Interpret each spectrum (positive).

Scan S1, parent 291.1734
84.0810,35 = C5H10N+
132.0843,100 = C6H14NS+
235.0802,2
273.1290,3
291.1733,22 = precursor
ID: Likely formula C13H26N2O3S ([M+H]+, ion C13H27N2O3S+). RT = 216 s

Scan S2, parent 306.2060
79.0548,1
81.0702,8 = C6H9+
83.0492,1
85.0650,4 = C5H9O+
94.0654,1
95.0493,3 = C6H7O+
96.0808,5 = C6H10N+
97.0649,2 = C6H9O+
99.0444,1
99.0806,2 = C6H11O+
109.0650,15 = C7H9O+
124.0759,1
127.0754,39 = C7H11O2+
145.1011,2 = C11H13+
146.0967,2 = C10H12N+
148.0757,1
162.1282,7 = C11H16N+
186.1286,1
204.1386,1
214.1225,1
228.1393,3 = C15H18NO+ loss of C3H10O2
232.1342,2 = C14H18NO2+ loss of C4H10O
256.1334,3
260.1656,2 = C16H22NO2+ loss of C2H6O
262.2166,29 = C17H28NO+ loss of CO2
270.1854,2 = C18H24NO+ loss of 2 H2O
274.0348,4
274.1219,3
274.1449,4
288.1273,1
288.1590,4
288.1958,3 = C18H26NO2+ loss of H2O
306.2062,100 = precursor
ID: Tentative composition C18H28NO3+. RT = 216 s

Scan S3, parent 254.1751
81.0701,1 = C6H9+
88.0394,1 = C3H6NO2+
95.0492,2 = C6H7O+
96.0810,2 = C6H10N+
99.0442,1 = C5H7O2+
105.0700,2 = C8H9+
107.0858,1 = C8H11+
114.0919,4 = C6H12NO+
119.0854,1 = C9H11+
133.1014,1 = C10H13+
135.0805,1 = C9H11O+
136.0755,1 = C8H10NO+
140.1076,2 = C8H14NO+
148.0754,1
152.0708,2 = C8H10NO2+
152.1072,2 = C9H14NO+
162.0550,1
166.0868,1 = C9H12NO2+ loss of C5H12O
176.0709,3
180.0659,1
180.1016,1 = C10H14NO2+ loss of C4H10O
181.0855,4 = C10H13O3+ loss of C4H11N
190.0862,1
194.0811,2
194.1177,1 = C11H16NO2+ loss of C3H8O
194.1540,1 = C12H20NO+ loss of C2H4O2
204.0649,1
208.0597,1
208.0972,2
208.1703,1 = C13H22NO+ loss of CH2O2
218.1543,17 = C14H20NO+ loss of 2 H2O
222.0759,4
236.0914,4
236.1286,2
236.1648,15 = C14H22NO2+ loss of H2O
254.1752,100 = precursor
ID: Ion formula C14H24NO3+; adduct and structure open. RT = 217 s

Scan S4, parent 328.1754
87.0443,2
89.0598,2
94.0652,9 = C6H8N+
121.0648,2
132.0808,3
164.0709,4 = C9H10NO2+
169.1338,3
178.0865,42 = C10H12NO2+
206.0815,4
224.0921,100 = C11H14NO4+
296.1490,53 = C15H22NO5+ loss of CH4O
ID: Tentative composition C16H26NO6+. RT = 218 s

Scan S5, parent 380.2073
83.0494,2
84.0809,2
115.0756,2
122.0713,6
124.0758,9 = C7H10NO+
148.0760,3
166.0864,28 = C9H12NO2+
169.0863,5 = C9H13O3+
182.0815,7 = C9H12NO3+
210.0768,4 = C10H12NO4+
246.1129,2
259.1076,5
302.1765,3 = C18H24NO3+ loss of C2H6O3
327.1826,2
344.1862,4 = C20H26NO4+ loss of 2 H2O
362.1246,2
362.1970,68 = C20H28NO5+ loss of H2O
380.2076,100 = precursor
ID: Likely formula C20H29NO6 ([M+H]+, ion C20H30NO6+). RT = 220 s

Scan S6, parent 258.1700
85.0286,100 = C4H5O2+
97.0649,4 = C6H9O+
115.0755,2
136.0756,4 = C8H10NO+
165.0909,2
166.0862,3
181.0860,3
194.0802,4
199.0966,15 = C10H15O4+ loss of C3H9N
205.1216,3
223.1329,4
226.1081,3
241.1070,2
258.1704,47 = precursor
ID: Level 3: CAR 6:1 | C13H23NO4 | [M+H]+. Double-bond position and branching are not determined. RT = 221 s

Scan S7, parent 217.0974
79.0546,3
83.0859,3
93.0700,7 = C7H9+
97.0650,3
101.0598,6 = C5H9O2+
107.0857,5 = C8H11+
109.1014,3
111.0442,15 = C6H7O2+
111.0805,13
113.0597,4
121.0649,5 = C8H9O+ loss of C4H4N2O
125.0598,5 = C7H9O2+ loss of C5H4N2
125.0961,8
129.0909,7
130.0653,5 = C9H8N+ loss of C3H5NO2
135.0805,7 = C9H11O+ loss of C3H2N2O
139.0755,31 = C8H11O2+ loss of C4H2N2
144.0810,34 = C10H10N+ loss of C2H3NO2
145.0762,30 = C9H9N2+ loss of C3H4O2
146.0967,10 = C10H12N+ loss of C2HNO2
149.0596,4
153.0914,8
154.0650,3
155.0709,5
156.0812,4 = C11H10N+ loss of CH3NO2
158.0840,14 = C10H10N2+•
167.0704,10
171.0911,14 = C11H11N2+ loss of CH2O2
173.0817,4
173.1076,100 = C11H13N2+ loss of CO2
181.0866,6
184.0630,3
189.0667,4
199.0859,4 = C12H11N2O+ loss of H2O
199.0984,3
217.0988,25 = precursor
ID: Ion formula C12H13N2O2+; adduct and structure open. RT = 223 s

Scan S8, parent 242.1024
110.0602,2
122.0601,4
136.0392,2
136.0757,5 = C8H10NO+
138.0913,2
150.0551,5 = C8H8NO2+ loss of C3H8O3
154.0859,2
164.0703,7 = C9H10NO2+ loss of C2H6O3
168.0653,7 = C8H10NO3+ loss of C3H6O2
178.0501,3
182.0813,23 = C9H12NO3+ loss of C2H4O2
182.1176,2
192.0656,24 = C10H10NO3+ loss of CH6O2
210.0763,100 = C10H12NO4+ loss of CH4O
242.1026,6 = precursor
ID: Likely formula C11H15NO5 ([M+H]+, ion C11H16NO5+). RT = 228 s

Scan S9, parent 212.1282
79.0545,1 = C6H7+
81.0702,1 = C6H9+
91.0542,2 = C7H7+
93.0700,2 = C7H9+
95.0491,1
105.0701,2 = C8H9+
107.0857,8 = C8H11+
109.0648,2 = C7H9O+
109.1014,1
110.0603,5 = C6H8NO+
119.0493,2 = C8H7O+ loss of C3H11NO2
121.1011,1 = C9H13+ loss of C2H5NO3
124.0761,2 = C7H10NO+ loss of C4H8O2
131.0855,1 = C10H11+ loss of CH7NO3
133.1011,6 = C10H13+ loss of CH5NO3
134.0601,3 = C8H8NO+ loss of C3H10O2
135.0804,2 = C9H11O+ loss of C2H7NO2
135.1166,3 = C10H15+ loss of CH3NO3
137.0597,1 = C8H9O2+ loss of C3H9NO
138.0551,2 = C7H8NO2+ loss of C4H10O
138.0914,8 = C8H12NO+ loss of C3H6O2
148.1123,3 = C10H14N+ loss of CH2O2 + H2O
150.0914,2 = C9H12NO+ loss of C2H6O2
152.0705,6 = C8H10NO2+ loss of C3H8O
152.1072,1 = C9H14NO+ loss of C2H4O2
156.0653,1 = C7H10NO3+ loss of C4H8
161.0962,12
166.0857,3 = C9H12NO2+ loss of C2H6O
166.1226,3 = C10H16NO+ loss of CH2O2
176.1068,8 = C11H14NO+ loss of 2 H2O
177.1150,3
179.1069,2
180.0655,1
194.0804,4
194.1176,21 = C11H16NO2+ loss of H2O
212.1283,100 = precursor
ID: Ion formula C11H18NO3+; adduct and structure open. RT = 229 s

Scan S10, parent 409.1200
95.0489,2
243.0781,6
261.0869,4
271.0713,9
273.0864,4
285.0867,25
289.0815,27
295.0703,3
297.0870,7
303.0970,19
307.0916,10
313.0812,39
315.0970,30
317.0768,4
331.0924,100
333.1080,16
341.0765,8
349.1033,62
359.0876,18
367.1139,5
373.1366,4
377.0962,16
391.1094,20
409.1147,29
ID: No confident match or formula. RT = 229 s

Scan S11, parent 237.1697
85.0649,2
87.0807,3
101.0599,6 = C5H9O2+
103.0754,100 = C5H11O2+
109.0649,2
117.0911,22 = C6H13O2+
121.0858,4
123.0803,2
131.0688,2
135.0805,2
149.0959,3
153.0548,2
159.0639,3
159.1164,3
161.1173,14 = C8H17O3+ loss of C3H8O2
163.0753,2
177.0738,3
177.0909,2
179.1278,4
191.0695,4
191.1068,2
196.1334,4
219.0293,4
219.1583,2
237.1685,19 = precursor
ID: Ion formula C11H25O5+; adduct and structure open. RT = 230 s

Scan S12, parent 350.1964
79.0544,1 = C6H7+
91.0544,1 = C7H7+
93.0699,1 = C7H9+
95.0492,1 = C6H7O+
97.0649,1
105.0698,1
107.0492,1
119.0856,1
121.0647,1
124.0758,20 = C7H10NO+
131.0856,2 = C10H11+
145.1011,1 = C11H13+
149.0963,1
288.1948,3
290.1748,16 = C17H24NO3+ loss of C2H4O2
350.1967,100 = precursor
ID: Tentative composition C19H28NO5+. RT = 233 s

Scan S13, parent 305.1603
80.0498,2
81.0337,45 = C5H5O+
98.0602,17 = C5H8NO+
99.0439,4 = C5H7O2+
112.0872,4 = C5H10N3+
120.0809,52 = C8H10N+
123.0556,2
131.0492,2
137.0600,2
140.0819,56 = C6H10N3O+
146.0603,7 = C9H8NO+
150.0540,1
158.0927,49 = C6H12N3O2+
166.0857,3 = C9H12NO2+
170.0899,2
184.1194,6
192.0655,4 = C10H10NO3+
199.1239,2 = C13H15N2+
200.1072,44 = C13H14NO+
228.1033,3
242.1293,7 = C14H16N3O+ loss of CH5NO2
245.1295,5 = C14H17N2O2+ loss of CH4N2O
246.1126,58 = C14H16NO3+ loss of CH5N3
261.1168,2
287.0982,2
287.1388,4
288.1321,5
305.1606,100 = precursor
ID: C15H21N4O3+ fits the precursor and fragments; [M+H]+ of C15H20N4O3. Structure not assigned. RT = 234 s

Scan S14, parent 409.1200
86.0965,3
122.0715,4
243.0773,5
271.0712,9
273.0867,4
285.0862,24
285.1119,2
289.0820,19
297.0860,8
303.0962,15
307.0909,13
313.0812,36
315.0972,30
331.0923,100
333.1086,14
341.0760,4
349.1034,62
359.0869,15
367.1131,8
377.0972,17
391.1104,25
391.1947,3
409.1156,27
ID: Unassigned. RT = 236 s

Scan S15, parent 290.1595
81.0701,3
101.0598,19 = C5H9O2+
109.0649,18 = C7H9O+
111.0442,14 = C6H7O2+
121.1013,9 = C9H13+
123.0805,7 = C8H11O+
123.1170,4 = C9H15+
127.0755,32 = C7H11O2+
139.1119,16 = C9H15O+
155.0701,3
157.1226,7 = C9H17O2+
167.1069,18 = C10H15O2+
169.0862,100 = C9H13O3+
181.1231,3
185.1174,16 = C10H17O3+
191.1068,2
209.1175,4 = C12H17O3+ loss of CH7NO3
219.1017,2
227.1283,35 = C12H19O4+ loss of CH5NO2
237.1131,3
255.1228,7 = C13H19O5+ loss of H2O + NH3
273.1333,17 = C13H21O6+ loss of NH3
ID: Likely formula C13H20O6 ([M+NH4]+, ion C13H24NO6+). RT = 237 s.
Candidates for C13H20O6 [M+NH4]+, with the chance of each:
6,8-dioxotridecanedioic acid, O=C(O)CCCCC(=O)CC(=O)CCCCC(=O)O (0.05)
CCC1CC(=O)OC(C)CC(=O)OC(C)CC(=O)O1 (0.03)
CC(C)(CC(=O)CC(=O)CC(C)(C)C(=O)O)C(=O)O (in silico) (0.03)
other (0.89)

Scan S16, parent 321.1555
86.0603,6 = C4H8NO+
95.0492,1
110.0711,3 = C5H8N3+
111.0554,2
114.0550,2 = C5H8NO2+
120.0809,4 = C8H10N+
128.0819,12 = C5H10N3O+
130.0973,2 = C5H12N3O+
137.0706,3 = C7H9N2O+
156.0772,13 = C6H10N3O2+
174.0875,42 = C6H12N3O3+
177.0435,2
183.0921,2 = C12H11N2+
187.1237,7 = C12H15N2+
215.1187,20 = C13H15N2O+
216.1026,4 = C13H14NO2+
225.1138,2 = C13H13N4+ loss of C2H8O4
227.1175,3 = C14H15N2O+ loss of CH6N2O3
240.1127,2 = C14H14N3O+ loss of CH7NO3
242.1283,2
243.1230,3
245.0796,2
253.1088,2 = C14H13N4O+ loss of CH8O3
255.1241,8 = C14H15N4O+ loss of CH6O3
258.1231,1
261.1236,40 = C14H17N2O3+ loss of CH4N2O
262.1064,4
267.1231,2
272.1263,8 = C14H16N4O2+•
275.1169,2
285.1355,2 = C15H17N4O2+ loss of 2 H2O
289.1179,4
293.1269,2
303.0952,1
303.1469,5
321.1556,100 = precursor
ID: Likely formula C15H20N4O4 ([M+H]+, ion C15H21N4O4+). RT = 238 s.
Candidates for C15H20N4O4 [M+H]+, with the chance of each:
NC(N)=NCCCC(=O)C(=O)NC(Cc1ccccc1)C(=O)O (in silico) (0.19)
NC(N)=NCCC(C=O)C(=O)NC(Cc1ccccc1)C(=O)O (in silico) (0.03)
other (0.78)

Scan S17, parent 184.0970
79.0544,3
81.0701,3
96.0446,2
96.0808,7 = C6H10N+ loss of C3H4O3
110.0602,8 = C6H8NO+ loss of C3H6O2
124.0758,100 = C7H10NO+ loss of C2H4O2
138.0914,14 = C8H12NO+ loss of CH2O2
139.0752,3
152.0708,27 = C8H10NO2+ loss of CH4O
156.1020,6 = C8H14NO2+ loss of CO
166.0864,18 = C9H12NO2+ loss of H2O
166.1227,5
184.0971,34 = precursor
ID: Ion formula C9H14NO3+; adduct and structure open. RT = 242 s

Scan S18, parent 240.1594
81.0701,5 = C6H9+
84.0810,4 = C5H10N+
93.0701,5 = C7H9+
105.0700,6 = C8H9+
107.0858,11 = C8H11+
114.0551,5 = C5H8NO2+
121.1012,53 = C9H13+
123.0806,6 = C8H11O+
123.1165,5 = C9H15+
124.0759,13 = C7H10NO+
136.0763,5 = C8H10NO+
137.0964,14 = C9H13O+
138.0913,6 = C8H12NO+
139.1118,11 = C9H15O+
145.1017,12 = C11H13+ loss of C2H9NO3
152.0703,4 = C8H10NO2+ loss of C5H12O
162.1280,16 = C11H16N+ loss of C2H6O3
163.1121,37 = C11H15O+ loss of C2H7NO2
164.0710,4
165.0911,5 = C10H13O2+ loss of C3H9NO
166.0864,10 = C9H12NO2+ loss of C4H10O
166.1232,6 = C10H16NO+ loss of C3H6O2
180.0655,10
180.1022,16 = C10H14NO2+ loss of C3H8O
180.1390,20 = C11H18NO+ loss of C2H4O2
181.1223,41 = C11H17O2+ loss of C2H5NO
203.0230,16
208.0631,5
208.0804,5
208.0968,9
217.0393,17
222.0950,6
222.1147,16
222.1495,6 = C13H20NO2+ loss of H2O
235.0497,13
240.1591,100 = precursor
ID: Ion formula C13H22NO3+; adduct and structure open. RT = 243 s

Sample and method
Organism: Pseudo-nitzschia hasleana
Instrument: Q-Exactive
Run details: extract: unfiltered; material: culture dissolved organic matter
Data set: Pseudonitzschia Metabolomes
Repository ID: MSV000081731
